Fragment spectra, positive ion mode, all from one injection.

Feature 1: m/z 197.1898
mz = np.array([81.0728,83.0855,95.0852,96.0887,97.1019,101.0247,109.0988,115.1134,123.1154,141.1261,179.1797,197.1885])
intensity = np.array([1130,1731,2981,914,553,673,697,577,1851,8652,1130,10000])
Ion C13H25O+, likely [M+H]+ of C13H24O; structure open. Estimated probability 0.92. Eluted at 327 s.
Peak assignments: m/z 83.0855 C6H11+ | m/z 95.0852 C7H11+ | m/z 97.1019 C7H13+ | m/z 141.1261 C9H17O+ | m/z 179.1797 C13H23+ | m/z 197.1885 C13H25O+ (precursor)

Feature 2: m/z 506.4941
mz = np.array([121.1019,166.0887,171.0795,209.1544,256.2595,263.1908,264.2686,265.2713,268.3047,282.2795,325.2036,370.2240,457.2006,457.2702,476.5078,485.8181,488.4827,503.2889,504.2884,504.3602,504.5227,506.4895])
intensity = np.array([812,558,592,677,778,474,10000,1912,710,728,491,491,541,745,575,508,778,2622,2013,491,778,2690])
Ion formula C33H64NO2+; adduct and structure open. Class: Sphingolipids. Estimated probability 0.97. Eluted at 570 s.
Peak assignments: m/z 121.1019 C9H13+ | m/z 209.1544 C13H21O2+ | m/z 264.2686 C18H34N+ | m/z 282.2795 C18H36NO+ | m/z 488.4827 C33H62NO+ | m/z 506.4895 C33H64NO2+ (precursor)

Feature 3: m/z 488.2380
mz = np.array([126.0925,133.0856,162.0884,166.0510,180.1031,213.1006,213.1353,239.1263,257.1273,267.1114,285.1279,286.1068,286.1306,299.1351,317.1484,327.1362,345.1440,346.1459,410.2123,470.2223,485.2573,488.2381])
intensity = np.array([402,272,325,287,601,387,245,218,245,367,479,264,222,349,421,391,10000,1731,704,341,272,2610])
Ion formula C25H34N3O7+; adduct and structure open. Estimated probability 0.96. Eluted at 217 s.
Peak assignments: m/z 317.1484 C17H21N2O4+ | m/z 345.1440 C18H21N2O5+ | m/z 488.2381 C25H34N3O7+ (precursor)

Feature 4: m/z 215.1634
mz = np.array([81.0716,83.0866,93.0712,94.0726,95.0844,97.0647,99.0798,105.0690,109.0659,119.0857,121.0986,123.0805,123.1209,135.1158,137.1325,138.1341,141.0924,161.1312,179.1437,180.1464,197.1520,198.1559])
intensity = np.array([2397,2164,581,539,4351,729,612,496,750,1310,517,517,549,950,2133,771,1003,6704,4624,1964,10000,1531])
Ion C12H23O3+, likely [M+H]+ of C12H22O3; structure open. Estimated probability 0.98. Eluted at 310 s.
Peak assignments: m/z 95.0844 C7H11+ | m/z 97.0647 C6H9O+ | m/z 99.0798 C6H11O+ | m/z 105.0690 C8H9+ | m/z 119.0857 C9H11+ | m/z 135.1158 C10H15+ | m/z 137.1325 C10H17+ | m/z 161.1312 C12H17+ | m/z 179.1437 C12H19O+ | m/z 197.1520 C12H21O2+

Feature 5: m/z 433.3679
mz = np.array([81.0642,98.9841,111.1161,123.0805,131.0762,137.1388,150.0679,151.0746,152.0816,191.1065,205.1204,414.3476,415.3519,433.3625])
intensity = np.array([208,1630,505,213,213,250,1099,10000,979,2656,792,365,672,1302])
Ion C28H49O3+, likely [M+H]+ of C28H48O3; structure open. Class: Prenol lipids. Estimated probability 0.92. Eluted at 475 s.
Structure candidates for C28H48O3 [M+H]+, most likely first: 0.30 13'-Hydroxy-gamma-tocopherol, Cc1c(O)cc2c(c1C)OC(C)(CCCC(C)CCCC(C)CCCC(C)CO)CC2 | 0.04 Cc1cc(O)c(C)c2c1OC(C)(CCCC(C)CCCC(C)CCCC(C)CO)CC2 (in silico) | 0.66 not listed
Peak assignments: m/z 111.1161 C8H15+ | m/z 150.0679 C9H10O2+• | m/z 151.0746 C9H11O2+ | m/z 191.1065 C12H15O2+ | m/z 433.3625 C28H49O3+ (precursor)

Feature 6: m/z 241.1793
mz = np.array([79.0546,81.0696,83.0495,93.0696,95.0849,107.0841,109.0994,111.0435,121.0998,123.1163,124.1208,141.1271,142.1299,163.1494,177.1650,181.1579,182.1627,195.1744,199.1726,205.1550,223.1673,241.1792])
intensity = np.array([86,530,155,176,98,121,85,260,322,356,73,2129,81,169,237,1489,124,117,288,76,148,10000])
Ion formula C14H25O3+; adduct and structure open. Estimated probability 0.99. Eluted at 293 s.
Peak assignments: m/z 79.0546 C6H7+ | m/z 81.0696 C6H9+ | m/z 83.0495 C5H7O+ | m/z 93.0696 C7H9+ | m/z 95.0849 C7H11+ | m/z 111.0435 C6H7O2+ | m/z 123.1163 C9H15+ | m/z 141.1271 C9H17O+ | m/z 181.1579 C12H21O+ | m/z 195.1744 C13H23O+ | m/z 241.1792 C14H25O3+ (precursor)

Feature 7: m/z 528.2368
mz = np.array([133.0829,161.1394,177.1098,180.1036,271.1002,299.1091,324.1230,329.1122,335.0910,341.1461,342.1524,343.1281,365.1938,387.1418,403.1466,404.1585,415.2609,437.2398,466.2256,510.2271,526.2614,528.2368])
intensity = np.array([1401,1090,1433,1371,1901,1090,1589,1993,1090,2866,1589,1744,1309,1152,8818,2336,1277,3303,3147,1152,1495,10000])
Level 4: C25H30FN7O5 | [M+H]+. Eluted at 146 s.
Peak assignments: m/z 161.1394 C6H17N4O+ | m/z 180.1036 C7H15FNO3+ | m/z 329.1122 C17H17N2O5+ | m/z 342.1524 C12H20N7O5+ | m/z 343.1281 C18H19N2O5+ | m/z 510.2271 C25H29FN7O4+ | m/z 528.2368 C25H31FN7O5+ (precursor)

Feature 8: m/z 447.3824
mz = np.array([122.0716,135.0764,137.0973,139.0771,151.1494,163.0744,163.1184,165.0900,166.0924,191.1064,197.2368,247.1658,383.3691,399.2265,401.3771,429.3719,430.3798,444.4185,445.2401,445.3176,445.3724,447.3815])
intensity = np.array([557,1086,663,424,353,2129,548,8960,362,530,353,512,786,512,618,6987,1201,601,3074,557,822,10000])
Ion C29H51O3+, likely [M+H]+ of C29H50O3; structure open. Class: Prenol lipids. Estimated probability 0.91. Eluted at 571 s.
Structure candidates for C29H50O3 [M+H]+, most likely first: 0.49 Tocopherylquinone, CC1=C(C)C(=O)C(CCC(C)(O)CCCC(C)CCCC(C)CCCC(C)C)=C(C)C1=O | 0.08 CC1=C(C)C2(O)OC(C)(CCCC(C)CCCC(C)CCCC(C)C)CCC2=C(C)C1=O | 0.07 Cc1c(O)c(C)c2c(c1CO)OC(C)(CCCC(C)CCCC(C)CCCC(C)C)CC2 | 0.04 CC1=C(C)C(=O)C2(CCC(C)CCCC(C)CCCC(C)CCCC(C)C)OC2(C)C1=O | 0.03 CC1=C(C)C2=C(CCC(C)(CCCC(C)CCCC(C)CCCC(C)C)O2)C(C)(O)C1=O | 0.29 not listed
Peak assignments: m/z 163.0744 C10H11O2+ | m/z 165.0900 C10H13O2+ | m/z 191.1064 C12H15O2+ | m/z 401.3771 C28H49O+ | m/z 429.3719 C29H49O2+ | m/z 430.3798 C29H50O2+• | m/z 447.3815 C29H51O3+ (precursor)

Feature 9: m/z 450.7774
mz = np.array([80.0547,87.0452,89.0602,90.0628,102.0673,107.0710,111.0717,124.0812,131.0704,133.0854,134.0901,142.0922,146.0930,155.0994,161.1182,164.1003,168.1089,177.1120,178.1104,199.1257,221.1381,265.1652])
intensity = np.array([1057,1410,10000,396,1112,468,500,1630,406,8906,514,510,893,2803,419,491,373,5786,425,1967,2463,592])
Unknown. Eluted at 202 s.

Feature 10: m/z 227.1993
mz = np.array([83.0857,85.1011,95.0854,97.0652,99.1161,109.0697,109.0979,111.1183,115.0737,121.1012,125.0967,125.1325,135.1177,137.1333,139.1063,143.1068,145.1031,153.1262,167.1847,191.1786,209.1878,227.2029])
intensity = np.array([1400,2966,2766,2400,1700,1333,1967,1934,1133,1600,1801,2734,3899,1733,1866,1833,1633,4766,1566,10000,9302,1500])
Ion formula C14H27O2+; adduct and structure open. Possibly formed in the source. Estimated probability 1.00. Eluted at 321 s.
Peak assignments: m/z 83.0857 C6H11+ | m/z 85.1011 C6H13+ | m/z 95.0854 C7H11+ | m/z 97.0652 C6H9O+ | m/z 99.1161 C7H15+ | m/z 121.1012 C9H13+ | m/z 125.0967 C8H13O+ | m/z 125.1325 C9H17+ | m/z 143.1068 C8H15O2+ | m/z 153.1262 C10H17O+ | m/z 191.1786 C14H23+

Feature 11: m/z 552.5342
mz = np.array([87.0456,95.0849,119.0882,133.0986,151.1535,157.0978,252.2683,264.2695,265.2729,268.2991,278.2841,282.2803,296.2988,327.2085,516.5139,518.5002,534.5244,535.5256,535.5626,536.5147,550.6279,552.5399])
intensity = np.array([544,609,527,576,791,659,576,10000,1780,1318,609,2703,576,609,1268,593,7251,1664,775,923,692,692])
Level 3: Cer 18:1;O2/17:0 | C35H69NO3 | [M+H]+. Eluted at 606 s.
Peak assignments: m/z 95.0849 C7H11+ | m/z 252.2683 C17H34N+ | m/z 264.2695 C18H34N+ | m/z 268.2991 C18H38N+ | m/z 278.2841 C19H36N+ | m/z 282.2803 C18H36NO+ | m/z 516.5139 C35H66NO+ | m/z 534.5244 C35H68NO2+ | m/z 552.5399 C35H70NO3+ (precursor)

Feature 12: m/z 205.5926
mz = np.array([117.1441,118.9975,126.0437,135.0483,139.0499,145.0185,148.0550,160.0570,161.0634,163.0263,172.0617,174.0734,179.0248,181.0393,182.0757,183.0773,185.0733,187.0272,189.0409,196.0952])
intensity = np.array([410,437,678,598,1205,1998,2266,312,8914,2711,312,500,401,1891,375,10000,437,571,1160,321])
No confident match or formula. Eluted at 150 s.

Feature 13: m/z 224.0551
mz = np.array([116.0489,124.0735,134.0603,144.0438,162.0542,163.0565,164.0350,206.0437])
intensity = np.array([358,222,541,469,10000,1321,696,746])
Ion C10H10NO5+, likely [M+H]+ of C10H9NO5; structure open. Estimated probability 0.90. Eluted at 33 s.
Structure candidates for C10H9NO5 [M+H]+, most likely first: 0.45 2,3-dihydro-3,5-dihydroxy-2-oxo-3-indoleacetic acid, O=C(O)CC1(O)C(=O)Nc2ccc(O)cc21 | 0.55 not listed
Peak assignments: m/z 134.0603 C8H8NO+ | m/z 144.0438 C9H6NO+ | m/z 162.0542 C9H8NO2+ | m/z 206.0437 C10H8NO4+

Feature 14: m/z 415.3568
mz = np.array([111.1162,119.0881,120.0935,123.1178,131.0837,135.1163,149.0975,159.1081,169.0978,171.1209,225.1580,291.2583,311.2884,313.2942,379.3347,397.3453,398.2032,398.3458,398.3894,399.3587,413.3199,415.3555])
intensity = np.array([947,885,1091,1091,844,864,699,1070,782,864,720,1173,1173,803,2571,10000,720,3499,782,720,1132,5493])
Ion formula C28H47O2+; adduct and structure open. Estimated probability 0.98. Eluted at 485 s.
Structure candidates for C28H46O2 [M+H]+, most likely first: 0.14 zymosterol intermediate 1a, CC(C)=CCCC(C)C1CCC2C3=C(CCC21C)C1(C)CCC(O)C(CO)C1CC3 | 0.05 24-methylenecholest-4-ene-3beta,6beta-diol, C=C(CCC(C)C1CCC2C3CC(O)C4=CC(O)CCC4(C)C3CCC12C)C(C)C | 0.04 CC(=CCCC(C)C1CCC2C3=C(CCC21C)C1(C)CCC(O)CC1CC3)CCO | 0.77 not listed
Peak assignments: m/z 111.1162 C8H15+ | m/z 120.0935 C9H12+• | m/z 135.1163 C10H15+ | m/z 379.3347 C28H43+ | m/z 397.3453 C28H45O+ | m/z 415.3555 C28H47O2+ (precursor)

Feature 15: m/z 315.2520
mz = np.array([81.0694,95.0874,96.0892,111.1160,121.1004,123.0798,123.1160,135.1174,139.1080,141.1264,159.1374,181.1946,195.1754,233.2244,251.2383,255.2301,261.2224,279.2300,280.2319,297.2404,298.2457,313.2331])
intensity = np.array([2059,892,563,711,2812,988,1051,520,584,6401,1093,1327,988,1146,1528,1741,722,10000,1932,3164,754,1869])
Ion C18H35O4+, likely [M+H]+ of C18H34O4; structure open. Estimated probability 0.97. Eluted at 347 s.
Peak assignments: m/z 81.0694 C6H9+ | m/z 111.1160 C8H15+ | m/z 121.1004 C9H13+ | m/z 123.0798 C8H11O+ | m/z 123.1160 C9H15+ | m/z 135.1174 C10H15+ | m/z 141.1264 C9H17O+ | m/z 159.1374 C9H19O2+ | m/z 181.1946 C13H25+ | m/z 233.2244 C17H29+ | m/z 255.2301 C16H31O2+ | m/z 261.2224 C18H29O+ | m/z 279.2300 C18H31O2+ | m/z 297.2404 C18H33O3+

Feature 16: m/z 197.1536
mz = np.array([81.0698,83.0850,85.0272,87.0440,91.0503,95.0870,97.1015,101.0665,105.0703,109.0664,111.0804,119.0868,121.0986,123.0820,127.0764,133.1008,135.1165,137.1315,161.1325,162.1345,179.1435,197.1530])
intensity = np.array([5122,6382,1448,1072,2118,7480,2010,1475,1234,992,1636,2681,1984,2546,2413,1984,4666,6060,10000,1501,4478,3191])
Ion formula C12H21O2+; adduct and structure open. Estimated probability 1.00. Eluted at 311 s.
Peak assignments: m/z 81.0698 C6H9+ | m/z 83.0850 C6H11+ | m/z 87.0440 C4H7O2+ | m/z 97.1015 C7H13+ | m/z 105.0703 C8H9+ | m/z 111.0804 C7H11O+ | m/z 133.1008 C10H13+ | m/z 135.1165 C10H15+ | m/z 137.1315 C10H17+ | m/z 161.1325 C12H17+ | m/z 179.1435 C12H19O+ | m/z 197.1530 C12H21O2+ (precursor)

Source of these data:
Species: Homo sapiens
Acquired on: maXis
Study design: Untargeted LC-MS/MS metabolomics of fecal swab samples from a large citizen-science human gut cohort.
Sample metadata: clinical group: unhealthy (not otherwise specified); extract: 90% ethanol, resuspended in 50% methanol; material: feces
Title: AmericanGut3K dataset
